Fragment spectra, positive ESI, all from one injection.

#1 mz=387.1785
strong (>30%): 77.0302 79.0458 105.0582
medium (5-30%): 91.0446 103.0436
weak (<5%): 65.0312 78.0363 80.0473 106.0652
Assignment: Not annotated. Retention time: 113 s.

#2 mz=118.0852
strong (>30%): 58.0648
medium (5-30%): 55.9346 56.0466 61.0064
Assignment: Ion formula C5H12NO2+; adduct and structure open. Retention time: 34 s.
Peak assignments: 58.0648 C3H8N+ (loss of C2H4O2)

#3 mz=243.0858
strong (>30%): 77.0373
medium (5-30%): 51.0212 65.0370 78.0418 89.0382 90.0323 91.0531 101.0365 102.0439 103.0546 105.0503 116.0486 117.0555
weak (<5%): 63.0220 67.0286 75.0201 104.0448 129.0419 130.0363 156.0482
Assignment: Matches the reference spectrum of lumichrome. Formula C12H10N4O2, ion [M+H]+, structure Cc1cc2nc3nc(O)nc(O)c3nc2cc1C. Class: Pteridines and derivatives. Retention time: 79 s.
Peak assignments: 51.0212 C4H3+ (loss of C8H8N4O2); 63.0220 C5H3+ (loss of C7H8N4O2); 65.0370 C5H5+ (loss of C7H6N4O2); 77.0373 C6H5+ phenyl; 89.0382 C7H5+ (loss of C5H6N4O2); 90.0323 C6H4N+ (loss of C6H7N3O2); 91.0531 C7H7+ (loss of C5H4N4O2); 103.0546 C8H7+ (loss of C4H4N4O2); 116.0486 C8H6N+ (loss of C4H5N3O2)

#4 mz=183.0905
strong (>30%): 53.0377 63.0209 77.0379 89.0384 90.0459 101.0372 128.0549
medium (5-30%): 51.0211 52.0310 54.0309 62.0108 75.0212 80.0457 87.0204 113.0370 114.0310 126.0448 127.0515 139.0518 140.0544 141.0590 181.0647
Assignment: Likely formula C12H10N2 ([M+H]+, ion C12H11N2+). Retention time: 103 s.
Peak assignments: 51.0211 C4H3+ (loss of C8H8N2); 53.0377 C4H5+ (loss of C8H6N2); 77.0379 C6H5+ (loss of C6H6N2); 89.0384 C7H5+ (loss of C5H6N2); 101.0372 C8H5+ (loss of C4H6N2); 113.0370 C9H5+ (loss of C3H6N2)
Candidates for C12H10N2 [M+H]+, with the chance of each: 5,10-dihydrophenazine, c1ccc2c(c1)Nc1ccccc1N2, p=0.15; something else, p=0.85

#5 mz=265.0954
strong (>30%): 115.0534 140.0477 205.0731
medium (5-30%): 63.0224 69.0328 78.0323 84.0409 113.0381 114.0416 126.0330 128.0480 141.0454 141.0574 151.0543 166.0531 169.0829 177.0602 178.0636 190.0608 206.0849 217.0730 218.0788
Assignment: Likely formula C16H12N2O2 ([M+H]+, ion C16H13N2O2+). Retention time: 77 s.
Peak assignments: 63.0224 C5H3+; 69.0328 C4H5O+ (loss of C12H8N2O); 78.0323 C5H4N+ (loss of C11H9NO2); 113.0381 C9H5+ (loss of C7H8N2O2); 115.0534 C9H7+ (loss of C7H6N2O2); 128.0480 C9H6N+ (loss of C7H7NO2); 140.0477 C10H6N+ (loss of C6H7NO2); 141.0454 C9H5N2+ (loss of C7H8O2); 151.0543 C12H7+ (loss of C4H6N2O2); 178.0636 C13H8N+ (loss of C3H5NO2)
Candidates for C16H12N2O2 [M+H]+, with the chance of each: Perlolyrine, OCc1ccc(-c2nccc3c2[nH]c2ccccc23)o1, p=0.21; 2-(1H-indolizino[8,7-b]indol-2-yl)acetic acid, O=C(O)CC1=Cn2ccc3c4ccccc4nc-3c2C1, p=0.07; [2-(9H-pyrido[3,4-b]indol-1-yl)furan-3-yl]methanol, OCc1ccoc1-c1nccc2c1[nH]c1ccccc12, p=0.03; something else, p=0.69

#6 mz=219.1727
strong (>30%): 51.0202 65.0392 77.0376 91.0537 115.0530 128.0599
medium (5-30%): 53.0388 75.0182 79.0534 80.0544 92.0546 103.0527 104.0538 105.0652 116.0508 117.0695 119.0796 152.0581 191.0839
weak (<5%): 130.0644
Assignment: Ion formula C15H23O+; adduct and structure open. Retention time: 106 s.
Peak assignments: 53.0388 C4H5+ (loss of C11H18O); 65.0392 C5H5+ (loss of C10H18O); 77.0376 C6H5+ (loss of C9H18O); 79.0534 C6H7+ (loss of C9H16O); 91.0537 C7H7+ (loss of C8H16O); 103.0527 C8H7+ (loss of C7H16O); 115.0530 C9H7+ (loss of C6H16O); 117.0695 C9H9+ (loss of C6H14O)

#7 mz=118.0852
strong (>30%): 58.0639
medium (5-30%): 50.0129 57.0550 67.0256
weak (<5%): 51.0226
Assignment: Ion formula C5H12NO2+; adduct and structure open. Retention time: 58 s.
Peak assignments: 58.0639 C3H8N+ (loss of C2H4O2)

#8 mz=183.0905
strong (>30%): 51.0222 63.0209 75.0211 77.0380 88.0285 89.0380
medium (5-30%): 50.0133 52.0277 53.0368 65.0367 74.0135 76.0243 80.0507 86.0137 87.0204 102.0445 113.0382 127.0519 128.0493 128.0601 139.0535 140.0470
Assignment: Likely formula C12H10N2 ([M+H]+, ion C12H11N2+). Retention time: 101 s.
Peak assignments: 51.0222 C4H3+ (loss of C8H8N2); 53.0368 C4H5+ (loss of C8H6N2); 77.0380 C6H5+ (loss of C6H6N2); 80.0507 C5H6N+ (loss of C7H5N); 89.0380 C7H5+ (loss of C5H6N2); 113.0382 C9H5+ (loss of C3H6N2); 128.0493 C9H6N+ (loss of C3H5N); 139.0535 C11H7+ (loss of CH4N2)
Candidates for C12H10N2 [M+H]+, with the chance of each: 5,10-dihydrophenazine, c1ccc2c(c1)Nc1ccccc1N2, p=0.07; 9H-carbazol-3-amine, Nc1ccc2[nH]c3ccccc3c2c1, p=0.05; something else, p=0.88

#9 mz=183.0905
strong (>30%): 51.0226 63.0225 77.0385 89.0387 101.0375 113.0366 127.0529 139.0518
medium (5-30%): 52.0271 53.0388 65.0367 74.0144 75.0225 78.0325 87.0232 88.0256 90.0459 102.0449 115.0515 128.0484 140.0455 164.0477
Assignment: Likely formula C12H10N2 ([M+H]+, ion C12H11N2+). Retention time: 102 s.
Peak assignments: 51.0226 C4H3+ (loss of C8H8N2); 53.0388 C4H5+ (loss of C8H6N2); 63.0225 C5H3+ (loss of C7H8N2); 65.0367 C5H5+ (loss of C7H6N2); 77.0385 C6H5+ (loss of C6H6N2); 78.0325 C5H4N+ (loss of C7H7N); 89.0387 C7H5+ (loss of C5H6N2); 101.0375 C8H5+ (loss of C4H6N2); 113.0366 C9H5+ (loss of C3H6N2); 127.0529 C10H7+ (loss of C2H4N2); 128.0484 C9H6N+ (loss of C3H5N)
Candidates for C12H10N2 [M+H]+, with the chance of each: 5,10-dihydrophenazine, c1ccc2c(c1)Nc1ccccc1N2, p=0.07; 9H-carbazol-3-amine, Nc1ccc2[nH]c3ccccc3c2c1, p=0.05; something else, p=0.88

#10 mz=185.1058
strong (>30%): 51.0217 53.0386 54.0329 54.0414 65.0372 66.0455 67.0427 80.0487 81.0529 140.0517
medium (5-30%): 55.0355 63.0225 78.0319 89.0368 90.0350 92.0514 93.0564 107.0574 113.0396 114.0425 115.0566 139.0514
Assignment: Likely formula C12H12N2 ([M+H]+, ion C12H13N2+). Retention time: 107 s.
Peak assignments: 51.0217 C4H3+ (loss of C8H10N2); 53.0386 C4H5+ (loss of C8H8N2); 54.0329 C3H4N+ (loss of C9H9N); 63.0225 C5H3+ (loss of C7H10N2); 65.0372 C5H5+ (loss of C7H8N2); 80.0487 C5H6N+ (loss of C7H7N); 89.0368 C7H5+ (loss of C5H8N2); 90.0350 C6H4N+ (loss of C6H9N); 113.0396 C9H5+ (loss of C3H8N2)

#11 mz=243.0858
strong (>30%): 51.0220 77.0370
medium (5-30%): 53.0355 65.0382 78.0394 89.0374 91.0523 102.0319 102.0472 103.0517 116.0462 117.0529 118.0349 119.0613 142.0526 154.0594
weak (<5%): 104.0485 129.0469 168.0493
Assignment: Tentative: lumichrome (C12H10N4O2, [M+H]+), Oc1nc(O)c2nc3cc(C)c(C)cc3nc2n1, or a close isomer. Belongs to Pteridines and derivatives. Retention time: 80 s.
Peak assignments: 51.0220 C4H3+ (loss of C8H8N4O2); 65.0382 C5H5+ (loss of C7H6N4O2); 77.0370 C6H5+ (loss of C6H6N4O2); 89.0374 C7H5+ (loss of C5H6N4O2); 91.0523 C7H7+ (loss of C5H4N4O2); 102.0319 C7H4N+ (loss of C5H7N3O2); 104.0485 C7H6N+ (loss of C5H5N3O2); 116.0462 C3H6N3O2+ (loss of C9H5N)

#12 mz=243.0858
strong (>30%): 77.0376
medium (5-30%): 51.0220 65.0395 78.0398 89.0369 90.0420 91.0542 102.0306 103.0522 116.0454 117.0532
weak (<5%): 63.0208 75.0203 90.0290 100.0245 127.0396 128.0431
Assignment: C12H10N4O2, [M+H]+: lumichrome or an isomer (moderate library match). Cc1cc2nc3nc(O)nc(O)c3nc2cc1C. (Organoheterocyclic compounds / Pteridines and derivatives). Retention time: 78 s.
Peak assignments: 51.0220 C4H3+ (loss of C8H8N4O2); 65.0395 C5H5+ (loss of C7H6N4O2); 77.0376 C6H5+ (loss of C6H6N4O2); 89.0369 C7H5+ (loss of C5H6N4O2); 91.0542 C7H7+ (loss of C5H4N4O2); 103.0522 C8H7+ (loss of C4H4N4O2); 116.0454 C3H6N3O2+ (loss of C9H5N)

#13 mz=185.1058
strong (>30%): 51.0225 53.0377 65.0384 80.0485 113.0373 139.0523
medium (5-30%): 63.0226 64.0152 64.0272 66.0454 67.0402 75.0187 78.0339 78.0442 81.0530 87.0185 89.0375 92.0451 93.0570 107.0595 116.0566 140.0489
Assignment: Likely formula C12H12N2 ([M+H]+, ion C12H13N2+). Retention time: 108 s.
Peak assignments: 51.0225 C4H3+ (loss of C8H10N2); 53.0377 C4H5+ (loss of C8H8N2); 63.0226 C5H3+ (loss of C7H10N2); 65.0384 C5H5+ (loss of C7H8N2); 78.0339 C5H4N+ (loss of C7H9N); 80.0485 C5H6N+ (loss of C7H7N); 89.0375 C7H5+ (loss of C5H8N2); 107.0595 C6H7N2+ (loss of C6H6); 113.0373 C9H5+ (loss of C3H8N2); 139.0523 C11H7+ (loss of CH6N2); 140.0489 C10H6N+ (loss of C2H7N)

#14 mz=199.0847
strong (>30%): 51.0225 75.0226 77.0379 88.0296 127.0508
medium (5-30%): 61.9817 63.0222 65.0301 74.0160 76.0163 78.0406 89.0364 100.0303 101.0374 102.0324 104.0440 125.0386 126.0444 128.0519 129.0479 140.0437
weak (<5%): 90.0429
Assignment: Likely formula C12H10N2O ([M+H]+, ion C12H11N2O+). Retention time: 63 s.
Peak assignments: 51.0225 C4H3+ (loss of C8H8N2O); 63.0222 C5H3+ (loss of C7H8N2O); 77.0379 C6H5+ (loss of C6H6N2O); 101.0374 C8H5+ (loss of C4H6N2O); 102.0324 C7H4N+ (loss of C5H7NO)

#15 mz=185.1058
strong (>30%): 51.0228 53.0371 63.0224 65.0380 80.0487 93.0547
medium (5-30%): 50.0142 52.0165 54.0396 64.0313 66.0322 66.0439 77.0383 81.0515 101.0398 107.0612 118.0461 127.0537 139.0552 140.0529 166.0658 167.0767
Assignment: Likely formula C12H12N2 ([M+H]+, ion C12H13N2+). Retention time: 109 s.
Peak assignments: 51.0228 C4H3+ (loss of C8H10N2); 52.0165 C3H2N+ (loss of C9H11N); 53.0371 C4H5+ (loss of C8H8N2); 63.0224 C5H3+ (loss of C7H10N2); 65.0380 C5H5+ (loss of C7H8N2); 66.0322 C4H4N+ (loss of C8H9N); 77.0383 C6H5+ (loss of C6H8N2); 80.0487 C5H6N+ (loss of C7H7N); 101.0398 C8H5+ (loss of C4H8N2); 107.0612 C6H7N2+ (loss of C6H6); 127.0537 C10H7+ (loss of C2H6N2); 139.0552 C11H7+ (loss of CH6N2)

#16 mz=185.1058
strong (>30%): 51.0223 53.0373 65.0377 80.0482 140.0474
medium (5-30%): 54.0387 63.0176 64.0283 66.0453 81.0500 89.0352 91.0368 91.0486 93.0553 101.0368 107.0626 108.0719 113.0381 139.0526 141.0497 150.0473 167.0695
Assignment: Likely formula C12H12N2 ([M+H]+, ion C12H13N2+). Retention time: 109 s.
Peak assignments: 51.0223 C4H3+ (loss of C8H10N2); 53.0373 C4H5+ (loss of C8H8N2); 65.0377 C5H5+ (loss of C7H8N2); 80.0482 C5H6N+ (loss of C7H7N); 101.0368 C8H5+ (loss of C4H8N2); 113.0381 C9H5+ (loss of C3H8N2); 139.0526 C11H7+ (loss of CH6N2); 140.0474 C10H6N+ (loss of C2H7N)

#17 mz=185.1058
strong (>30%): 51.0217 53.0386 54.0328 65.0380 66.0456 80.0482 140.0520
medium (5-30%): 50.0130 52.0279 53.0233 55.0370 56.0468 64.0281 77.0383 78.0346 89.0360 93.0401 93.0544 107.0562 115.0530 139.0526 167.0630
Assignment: Likely formula C12H12N2 ([M+H]+, ion C12H13N2+). Retention time: 109 s.
Peak assignments: 51.0217 C4H3+ (loss of C8H10N2); 53.0386 C4H5+ (loss of C8H8N2); 54.0328 C3H4N+ (loss of C9H9N); 65.0380 C5H5+ (loss of C7H8N2); 77.0383 C6H5+ (loss of C6H8N2); 78.0346 C5H4N+ (loss of C7H9N); 80.0482 C5H6N+ (loss of C7H7N); 115.0530 C9H7+ (loss of C3H6N2); 139.0526 C11H7+ (loss of CH6N2)

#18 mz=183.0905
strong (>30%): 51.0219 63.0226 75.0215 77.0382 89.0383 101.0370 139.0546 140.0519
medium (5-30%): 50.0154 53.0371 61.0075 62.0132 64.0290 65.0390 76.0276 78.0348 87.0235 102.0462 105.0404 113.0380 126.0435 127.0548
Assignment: Likely formula C12H10N2 ([M+H]+, ion C12H11N2+). Retention time: 102 s.
Peak assignments: 51.0219 C4H3+ (loss of C8H8N2); 53.0371 C4H5+ (loss of C8H6N2); 63.0226 C5H3+ (loss of C7H8N2); 65.0390 C5H5+ (loss of C7H6N2); 77.0382 C6H5+ (loss of C6H6N2); 78.0348 C5H4N+ (loss of C7H7N); 89.0383 C7H5+ (loss of C5H6N2); 101.0370 C8H5+ (loss of C4H6N2); 113.0380 C9H5+ (loss of C3H6N2); 127.0548 C10H7+ (loss of C2H4N2); 139.0546 C11H7+ (loss of CH4N2)
Candidates for C12H10N2 [M+H]+, with the chance of each: 5,10-dihydrophenazine, c1ccc2c(c1)Nc1ccccc1N2, p=0.07; 9H-carbazol-3-amine, Nc1ccc2[nH]c3ccccc3c2c1, p=0.05; something else, p=0.88

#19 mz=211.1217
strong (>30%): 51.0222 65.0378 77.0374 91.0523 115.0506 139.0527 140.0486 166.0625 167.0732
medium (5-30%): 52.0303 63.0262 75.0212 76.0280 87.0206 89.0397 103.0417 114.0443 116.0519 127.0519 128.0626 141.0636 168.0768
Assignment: Likely formula C14H14N2 ([M+H]+, ion C14H15N2+). Retention time: 110 s.
Peak assignments: 51.0222 C4H3+ (loss of C10H12N2); 65.0378 C5H5+ (loss of C9H10N2); 77.0374 C6H5+ (loss of C8H10N2); 89.0397 C7H5+ (loss of C7H10N2); 91.0523 C7H7+ (loss of C7H8N2); 139.0527 C11H7+ (loss of C3H8N2); 140.0486 C10H6N+ (loss of C4H9N)
Candidates for C14H14N2 [M+H]+, with the chance of each: N,N-diphenylaziridin-1-amine, c1ccc(N(c2ccccc2)N2CC2)cc1, p=0.07; 2-ethenyl-1,1-diphenylhydrazine, C=CNN(c1ccccc1)c1ccccc1, p=0.05; something else, p=0.88

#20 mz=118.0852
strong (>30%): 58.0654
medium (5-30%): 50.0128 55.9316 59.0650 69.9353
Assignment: Ion formula C5H12NO2+; adduct and structure open. Retention time: 65 s.
Peak assignments: 58.0654 C3H8N+ (loss of C2H4O2)

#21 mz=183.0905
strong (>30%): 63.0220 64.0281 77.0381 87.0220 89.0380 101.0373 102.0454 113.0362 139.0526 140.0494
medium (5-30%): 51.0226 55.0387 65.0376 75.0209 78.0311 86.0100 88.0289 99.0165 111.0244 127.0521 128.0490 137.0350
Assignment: Likely formula C12H10N2 ([M+H]+, ion C12H11N2+). Retention time: 101 s.
Peak assignments: 51.0226 C4H3+ (loss of C8H8N2); 63.0220 C5H3+ (loss of C7H8N2); 65.0376 C5H5+ (loss of C7H6N2); 77.0381 C6H5+ (loss of C6H6N2); 89.0380 C7H5+ (loss of C5H6N2); 101.0373 C8H5+ (loss of C4H6N2); 128.0490 C9H6N+ (loss of C3H5N); 139.0526 C11H7+ (loss of CH4N2); 140.0494 C10H6N+ (loss of C2H5N)
Candidates for C12H10N2 [M+H]+, with the chance of each: 5,10-dihydrophenazine, c1ccc2c(c1)Nc1ccccc1N2, p=0.07; 9H-carbazol-3-amine, Nc1ccc2[nH]c3ccccc3c2c1, p=0.05; something else, p=0.88

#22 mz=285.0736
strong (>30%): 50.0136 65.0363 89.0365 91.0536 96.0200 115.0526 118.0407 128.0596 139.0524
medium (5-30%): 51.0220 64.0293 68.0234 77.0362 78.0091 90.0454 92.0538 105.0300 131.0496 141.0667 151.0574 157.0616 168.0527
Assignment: Likely formula C16H12O5 ([M+H]+, ion C16H13O5+). Retention time: 88 s.
Peak assignments: 51.0220 C4H3+; 91.0536 C7H7+ (loss of C9H6O5); 115.0526 C9H7+ (loss of C7H6O5); 131.0496 C9H7O+ (loss of C7H6O4); 139.0524 C11H7+ (loss of C5H6O5)
Candidates for C16H12O5 [M+H]+, with the chance of each: Glycitein, COc1cc2c(=O)c(-c3ccc(O)cc3)coc2cc1O, p=0.27; something else, p=0.73

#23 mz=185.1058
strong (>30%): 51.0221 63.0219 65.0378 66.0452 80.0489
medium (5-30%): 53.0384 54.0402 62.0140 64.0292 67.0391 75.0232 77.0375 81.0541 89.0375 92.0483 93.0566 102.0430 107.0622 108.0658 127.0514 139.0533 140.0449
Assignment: Likely formula C12H12N2 ([M+H]+, ion C12H13N2+). Retention time: 107 s.
Peak assignments: 51.0221 C4H3+ (loss of C8H10N2); 53.0384 C4H5+ (loss of C8H8N2); 63.0219 C5H3+ (loss of C7H10N2); 65.0378 C5H5+ (loss of C7H8N2); 77.0375 C6H5+ (loss of C6H8N2); 80.0489 C5H6N+ (loss of C7H7N); 89.0375 C7H5+ (loss of C5H8N2); 92.0483 C6H6N+ (loss of C6H7N); 139.0533 C11H7+ (loss of CH6N2)

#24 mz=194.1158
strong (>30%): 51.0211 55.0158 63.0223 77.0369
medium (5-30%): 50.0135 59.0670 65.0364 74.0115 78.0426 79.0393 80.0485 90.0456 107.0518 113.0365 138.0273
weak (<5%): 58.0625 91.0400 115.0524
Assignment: Ion formula C11H16NO2+; adduct and structure open. Retention time: 54 s.
Peak assignments: 51.0211 C4H3+ (loss of C7H13NO2); 63.0223 C5H3+ (loss of C6H13NO2); 77.0369 C6H5+ (loss of C5H11NO2); 80.0485 C5H6N+ (loss of C6H10O2)

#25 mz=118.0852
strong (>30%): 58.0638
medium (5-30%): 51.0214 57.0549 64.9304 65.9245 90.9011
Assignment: Ion formula C5H12NO2+; adduct and structure open. Retention time: 95 s.
Peak assignments: 51.0214 C4H3+ (loss of CH9NO2); 58.0638 C3H8N+ (loss of C2H4O2)

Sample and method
Species: Antarctic bacteria
Acquired on: Agilent QTOF
Study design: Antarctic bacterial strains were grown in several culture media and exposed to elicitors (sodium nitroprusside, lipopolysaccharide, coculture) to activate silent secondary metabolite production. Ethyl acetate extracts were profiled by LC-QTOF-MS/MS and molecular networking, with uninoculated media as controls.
Run details: medium: ES
Data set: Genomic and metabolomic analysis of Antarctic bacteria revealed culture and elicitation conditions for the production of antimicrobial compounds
